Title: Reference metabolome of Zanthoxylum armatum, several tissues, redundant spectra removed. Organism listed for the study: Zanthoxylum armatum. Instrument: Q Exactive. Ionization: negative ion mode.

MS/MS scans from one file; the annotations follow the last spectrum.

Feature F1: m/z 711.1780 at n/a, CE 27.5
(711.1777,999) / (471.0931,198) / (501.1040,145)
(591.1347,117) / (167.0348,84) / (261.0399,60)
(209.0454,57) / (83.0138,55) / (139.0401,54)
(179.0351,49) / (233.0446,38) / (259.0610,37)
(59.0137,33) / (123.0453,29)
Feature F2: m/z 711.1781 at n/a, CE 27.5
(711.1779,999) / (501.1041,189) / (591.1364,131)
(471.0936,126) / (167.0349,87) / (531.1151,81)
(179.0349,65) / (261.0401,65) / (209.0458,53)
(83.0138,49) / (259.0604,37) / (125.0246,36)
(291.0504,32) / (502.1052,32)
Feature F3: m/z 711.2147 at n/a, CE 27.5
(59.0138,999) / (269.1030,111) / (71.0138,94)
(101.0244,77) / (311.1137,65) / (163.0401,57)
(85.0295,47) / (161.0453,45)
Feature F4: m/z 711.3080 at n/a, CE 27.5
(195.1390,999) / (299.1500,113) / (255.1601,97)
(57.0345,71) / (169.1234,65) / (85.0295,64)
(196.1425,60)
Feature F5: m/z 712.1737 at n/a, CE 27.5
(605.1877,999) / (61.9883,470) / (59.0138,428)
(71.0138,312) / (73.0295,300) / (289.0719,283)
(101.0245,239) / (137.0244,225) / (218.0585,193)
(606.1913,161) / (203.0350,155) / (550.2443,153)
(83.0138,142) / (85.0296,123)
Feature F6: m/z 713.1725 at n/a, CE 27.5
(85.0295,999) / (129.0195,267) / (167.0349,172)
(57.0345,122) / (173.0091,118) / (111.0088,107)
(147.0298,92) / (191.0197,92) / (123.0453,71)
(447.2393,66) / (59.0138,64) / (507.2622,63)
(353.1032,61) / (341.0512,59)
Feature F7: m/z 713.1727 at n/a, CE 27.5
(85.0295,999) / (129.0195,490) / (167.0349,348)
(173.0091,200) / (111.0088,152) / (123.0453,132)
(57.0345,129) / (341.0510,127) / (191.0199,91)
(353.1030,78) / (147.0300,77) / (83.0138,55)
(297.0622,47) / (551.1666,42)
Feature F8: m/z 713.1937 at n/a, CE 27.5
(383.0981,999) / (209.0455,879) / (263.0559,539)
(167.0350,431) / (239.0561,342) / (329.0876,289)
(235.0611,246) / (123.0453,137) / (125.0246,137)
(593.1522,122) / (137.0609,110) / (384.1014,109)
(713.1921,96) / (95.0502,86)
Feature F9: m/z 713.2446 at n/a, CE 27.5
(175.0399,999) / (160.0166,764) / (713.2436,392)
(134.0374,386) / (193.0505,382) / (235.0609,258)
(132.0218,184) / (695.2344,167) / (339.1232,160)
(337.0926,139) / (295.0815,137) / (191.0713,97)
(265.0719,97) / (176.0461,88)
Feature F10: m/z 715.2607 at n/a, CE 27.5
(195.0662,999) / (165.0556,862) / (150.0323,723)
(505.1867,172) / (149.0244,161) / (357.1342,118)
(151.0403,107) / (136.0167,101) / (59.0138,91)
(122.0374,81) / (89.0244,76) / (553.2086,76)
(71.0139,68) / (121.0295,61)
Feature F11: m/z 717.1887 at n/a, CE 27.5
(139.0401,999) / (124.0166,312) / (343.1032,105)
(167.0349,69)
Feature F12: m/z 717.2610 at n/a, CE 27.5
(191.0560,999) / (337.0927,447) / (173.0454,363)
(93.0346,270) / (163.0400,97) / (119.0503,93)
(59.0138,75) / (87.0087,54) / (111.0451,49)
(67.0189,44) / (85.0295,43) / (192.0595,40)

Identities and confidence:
F1 (711.1780): Ion C31H35O19-, likely [M-H]- of C31H36O19; structure open.
Assigned peaks: 59.0137: C2H3O2-; 83.0138: C4H3O2-; 123.0453: C7H7O2-; 139.0401: C7H7O3-; 167.0348: C8H7O4-; 179.0351: C9H7O4-; 209.0454: C10H9O5-; 259.0610: C14H11O5-; 471.0931: C23H19O11-; 501.1040: C24H21O12-; 711.1777: C31H35O19- precursor
F2 (711.1781): Ion C31H35O19-, likely [M-H]- of C31H36O19; structure open.
Assigned peaks: 83.0138: C4H3O2-; 125.0246: C6H5O3-; 167.0349: C8H7O4-; 179.0349: C9H7O4-; 209.0458: C10H9O5-; 471.0936: C23H19O11-; 501.1041: C24H21O12-; 531.1151: C25H23O13-; 591.1364: C27H27O15-; 711.1779: C31H35O19- precursor
F3 (711.2147): Ion C32H39O18-, likely [M+HCOO]- of C31H38O16; structure open.
Assigned peaks: 59.0138: C2H3O2-; 71.0138: C3H3O2-; 85.0295: C4H5O2-; 101.0244: C4H5O3-; 161.0453: C6H9O5-; 163.0401: C9H7O3-; 269.1030: C13H17O6-; 311.1137: C15H19O7-
F4 (711.3080): Precursor ion composition C31H51O18-; no structure assigned.
Assigned peaks: 57.0345: C3H5O-; 85.0295: C4H5O2-; 169.1234: C10H17O2-; 195.1390: C12H19O2-; 255.1601: C14H23O4-; 299.1500: C15H23O6-
F5 (712.1737): Formula only (level 4): ion C30H34NO19-; adduct uncertain.
Assigned peaks: 59.0138: C2H3O2-; 71.0138: C3H3O2-; 73.0295: C3H5O2-; 83.0138: C4H3O2-; 85.0296: C4H5O2-; 101.0245: C4H5O3-; 137.0244: C7H5O3-; 203.0350: C11H7O4-; 218.0585: C12H10O4-•; 289.0719: C15H13O6-; 605.1877: C29H33O14-
F6 (713.1725): Ion C34H33O17-, likely [M-H]- of C34H34O17; structure open.
Assigned peaks: 57.0345: C3H5O-; 59.0138: C2H3O2-; 85.0295: C4H5O2-; 111.0088: C5H3O3-; 123.0453: C7H7O2-; 129.0195: C5H5O4-; 147.0298: C5H7O5-; 167.0349: C8H7O4-; 173.0091: C6H5O6-; 191.0197: C6H7O7-; 341.0512: C14H13O10-; 353.1032: C20H17O6-
F7 (713.1727): Ion C34H33O17-, likely [M-H]- of C34H34O17; structure open.
Assigned peaks: 57.0345: C3H5O-; 83.0138: C4H3O2-; 85.0295: C4H5O2-; 111.0088: C5H3O3-; 123.0453: C7H7O2-; 129.0195: C5H5O4-; 147.0300: C5H7O5-; 167.0349: C8H7O4-; 173.0091: C6H5O6-; 191.0199: C6H7O7-; 297.0622: C13H13O8-; 353.1030: C20H17O6-
F8 (713.1937): Composition C31H37O19-; not identified further.
Assigned peaks: 95.0502: C6H7O-; 123.0453: C7H7O2-; 125.0246: C6H5O3-; 137.0609: C8H9O2-; 167.0350: C8H7O4-; 209.0455: C10H9O5-; 235.0611: C12H11O5-; 239.0561: C11H11O6-; 263.0559: C13H11O6-; 329.0876: C14H17O9-; 383.0981: C17H19O10-; 593.1522: C27H29O15-; 713.1921: C31H37O19- precursor
F9 (713.2446): Ion C36H41O15-, likely [M-H]- of C36H42O15; structure open.
Assigned peaks: 134.0374: C8H6O2-•; 175.0399: C10H7O3-; 191.0713: C11H11O3-; 193.0505: C10H9O4-; 235.0609: C12H11O5-; 265.0719: C13H13O6-; 337.0926: C16H17O8-; 695.2344: C36H39O14- loss of H2O; 713.2436: C36H41O15- precursor
F10 (715.2607): Ion C36H43O15-, likely [M-H]- of C36H44O15; structure open. Likely class: Lignan glycosides.
Assigned peaks: 59.0138: C2H3O2-; 71.0139: C3H3O2-; 89.0244: C3H5O3-; 121.0295: C7H5O2-; 136.0167: C7H4O3-•; 149.0244: C8H5O3-; 150.0323: C8H6O3-•; 151.0403: C8H7O3-; 165.0556: C9H9O3-; 195.0662: C10H11O4-; 357.1342: C20H21O6-; 505.1867: C29H29O8-; 553.2086: C30H33O10-
F11 (717.1887): C30H37O20- fits the precursor and fragments; [M-H]- of C30H38O20. Structure not assigned.
Assigned peaks: 124.0166: C6H4O3-•; 139.0401: C7H7O3-; 167.0349: C8H7O4-; 343.1032: C15H19O9-
F12 (717.2610): C32H45O18- fits the precursor and fragments; [M-H]- of C32H46O18. Structure not assigned.
Assigned peaks: 59.0138: C2H3O2-; 67.0189: C4H3O-; 85.0295: C4H5O2-; 87.0087: C3H3O3-; 93.0346: C6H5O-; 111.0451: C6H7O2-; 119.0503: C8H7O-; 163.0400: C9H7O3-; 173.0454: C7H9O5-; 191.0560: C7H11O6-; 337.0927: C16H17O8-
